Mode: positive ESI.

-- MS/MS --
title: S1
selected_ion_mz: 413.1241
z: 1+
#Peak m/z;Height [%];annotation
136.060;100;C4H10NO4+
413.125;36;precursor
97.024;14;
260.057;10;
130.048;9;
162.019;7;
278.067;6;
137.062;6;
164.036;4;C5H10NO3S+
218.049;4;
242.045;3;
Likely formula C15H20N6O6S ([M+H]+, ion C15H21N6O6S+). Eluted at 0.8 min.
Candidates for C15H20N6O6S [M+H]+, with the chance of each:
- CC(=O)NC(CSCC1OC(n2cnc3c(N)ncnc32)C(O)C1O)C(=O)O (in silico) (0.22)
- other (0.78)

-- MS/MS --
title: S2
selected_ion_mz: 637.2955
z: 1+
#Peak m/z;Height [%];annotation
637.296;100;precursor
258.185;27;C17H24NO+
259.189;6;
434.219;6;
201.125;3;C14H17O+
435.216;3;C15H35N2O12+
199.108;2;C9H15N2O3+
452.218;1;
186.076;1;
260.189;1;
204.089;1;
Likely formula C31H44N2O12 ([M+H]+, ion C31H45N2O12+). Class: Morphinans. Eluted at 2.2 min.

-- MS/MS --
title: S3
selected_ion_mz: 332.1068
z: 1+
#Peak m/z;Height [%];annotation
332.107;100;precursor
198.057;42;C9H12NO2S+
149.057;12;
135.052;11;
299.127;9;
199.061;5;
167.094;4;
166.086;4;C9H12NO2+
138.090;3;C8H12NO+
139.073;2;
200.061;2;
137.079;2;
150.062;2;
330.148;1;
300.124;1;
314.102;1;
298.129;1;
Likely formula C16H17N3O3S ([M+H]+, ion C16H18N3O3S+). Class: Benzimidazoles. Eluted at 2.3 min.
Candidates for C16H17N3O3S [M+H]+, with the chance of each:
- COc1c(CO)cnc(CSc2nc3ccc(O)cc3[nH]2)c1C (in silico) (0.15)
- COc1c(C)cnc(CSc2nc3ccc(O)cc3[nH]2)c1OC (0.08)
- other (0.77)

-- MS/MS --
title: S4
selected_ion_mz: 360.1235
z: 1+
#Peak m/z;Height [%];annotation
280.167;100;C17H23NNaO+
360.124;82;precursor
281.171;19;
182.079;11;
183.083;7;C10H15OS+
163.073;6;
223.110;5;
184.034;3;
Likely formula C17H23NO4S ([M+Na]+, ion C17H23NNaO4S+). Class: Morphinans. Another ion of the same compound would help confirm this. Eluted at 2.4 min.

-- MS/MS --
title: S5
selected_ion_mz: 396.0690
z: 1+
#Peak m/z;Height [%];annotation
396.069;100;precursor
316.112;70;C16H18N3O2S+
182.063;29;C9H12NOS+
317.114;9;
150.089;9;
318.109;4;C15H16N3O5+
168.100;4;C9H14NO2+
283.131;4;
151.097;3;
135.053;3;
120.078;2;
Likely formula C16H17N3O5S2 ([M+H]+, ion C16H18N3O5S2+). Eluted at 2.5 min.
Candidates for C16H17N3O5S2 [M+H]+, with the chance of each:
- COc1c(C)cnc(CSc2nc3ccc(OS(=O)(=O)O)cc3[nH]2)c1C (in silico) (0.22)
- other (0.78)

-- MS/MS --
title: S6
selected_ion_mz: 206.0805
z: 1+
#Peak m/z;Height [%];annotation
206.080;100;precursor
160.074;55;C10H10NO+
188.071;51;C11H10NO2+
118.061;25;
170.060;15;C11H8NO+
132.077;15;
130.064;15;C9H8N+
146.053;4;
189.074;4;
117.057;4;
161.084;3;
131.065;3;
196.066;3;
187.056;3;
171.065;3;
141.123;3;
145.081;3;
111.040;3;
134.023;3;
179.105;2;
109.095;2;
153.087;2;
Level 3: C11H11NO3 | [M+H]+ | Indolelactic acid or isomer | O=C(O)C(O)Cc1c[nH]c2ccccc12. Compound class: Indoles and derivatives. Eluted at 2.6 min.

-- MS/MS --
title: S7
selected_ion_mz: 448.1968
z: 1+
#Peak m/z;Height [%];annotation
448.197;100;precursor
272.166;27;C17H22NO2+
201.125;6;C14H17O+
273.165;5;C21H21+
227.142;5;C16H19O+
166.122;2;C10H16NO+
202.129;1;
275.160;1;
228.142;1;
401.110;1;
283.130;1;
185.096;1;
253.189;1;
Likely formula C23H29NO8 ([M+H]+, ion C23H30NO8+). Eluted at 2.7 min.

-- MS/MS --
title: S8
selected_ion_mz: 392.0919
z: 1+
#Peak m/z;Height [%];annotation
392.092;100;precursor
198.075;16;C9H12NO4+
328.131;14;
149.068;12;
244.027;5;C9H10NO5S+
195.021;5;
180.064;4;C9H10NO3+
150.054;4;C8H8NO2+
148.060;3;C5H10NO4+
181.069;2;
329.132;2;
199.078;2;
196.059;1;C9H10NO4+
316.116;1;C17H18NO5+
163.060;1;C6H11O5+
313.102;1;
151.056;1;
152.073;1;
Likely formula C17H17N3O6S ([M+H]+, ion C17H18N3O6S+). Class: Benzimidazoles. Eluted at 2.7 min.
Candidates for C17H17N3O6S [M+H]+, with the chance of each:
- COc1ccc2nc(S(=O)(=O)Cc3ncc(C(=O)O)c(OC)c3C)[nH]c2c1 (in silico) (0.17)
- other (0.83)

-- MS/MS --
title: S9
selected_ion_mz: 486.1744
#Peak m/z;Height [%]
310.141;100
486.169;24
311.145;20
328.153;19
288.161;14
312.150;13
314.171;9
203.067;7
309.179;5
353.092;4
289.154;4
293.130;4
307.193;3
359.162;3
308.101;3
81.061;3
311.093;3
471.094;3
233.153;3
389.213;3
Unknown. Eluted at 3.0 min.

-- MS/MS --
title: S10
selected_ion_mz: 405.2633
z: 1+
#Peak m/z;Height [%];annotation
405.264;100;precursor
369.243;45;C24H33O3+
370.248;15;
351.232;11;C24H31O2+
209.134;7;
333.220;4;C24H29O+
293.190;4;C21H25O+
199.153;3;
334.227;3;
121.063;3;C8H9O+
352.239;3;
241.154;3;
243.173;3;C17H23O+
311.204;3;
245.152;3;C16H21O2+
255.165;3;
387.246;3;
268.179;2;
125.054;2;
195.118;2;
371.254;2;
227.142;2;C16H19O+
Ion formula C24H37O5+; adduct and structure open. Class: Steroids and steroid derivatives. Eluted at 3.4 min.

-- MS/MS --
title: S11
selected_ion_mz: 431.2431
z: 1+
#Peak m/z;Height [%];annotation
431.242;100;precursor
255.210;81;C19H27+
161.131;12;C12H17+
256.216;8;
147.115;8;C11H15+
159.115;7;C12H15+
185.131;4;C14H17+
162.136;3;
213.170;3;
145.095;3;
221.190;3;
Ion formula C25H35O6+; adduct and structure open. Class: Steroids and steroid derivatives. Eluted at 3.4 min.
Candidates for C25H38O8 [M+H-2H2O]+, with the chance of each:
- Androsterone glucuronide, CC12CCC3C(CCC4CC(OC5OC(C(=O)O)C(O)C(O)C5O)CCC43C)C1CCC2=O (0.30)
- other (0.70)

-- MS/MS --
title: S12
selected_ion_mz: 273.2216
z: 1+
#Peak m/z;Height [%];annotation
255.211;100;C19H27+
137.130;59;
215.178;49;C16H23+
257.157;43;
273.222;43;precursor
135.116;38;C10H15+
179.144;37;C12H19O+
161.132;29;C12H17+
199.150;25;
197.153;24;
256.213;22;
173.134;17;
180.141;15;
131.081;14;
81.069;12;C6H9+
145.099;11;
95.083;10;
138.129;10;
163.110;9;C11H15O+
98.972;8;
158.995;8;
123.073;8;
Ion formula C19H29O+; adduct and structure open. May be an in-source fragment. Eluted at 3.5 min.

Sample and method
Organism or sample type: Homo sapiens
MS platform: maXis
Study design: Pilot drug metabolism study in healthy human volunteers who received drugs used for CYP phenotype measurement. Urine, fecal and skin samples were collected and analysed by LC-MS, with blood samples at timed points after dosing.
Material: urine
Clinical group: healthy
Title: DrugMetabolism
Tags: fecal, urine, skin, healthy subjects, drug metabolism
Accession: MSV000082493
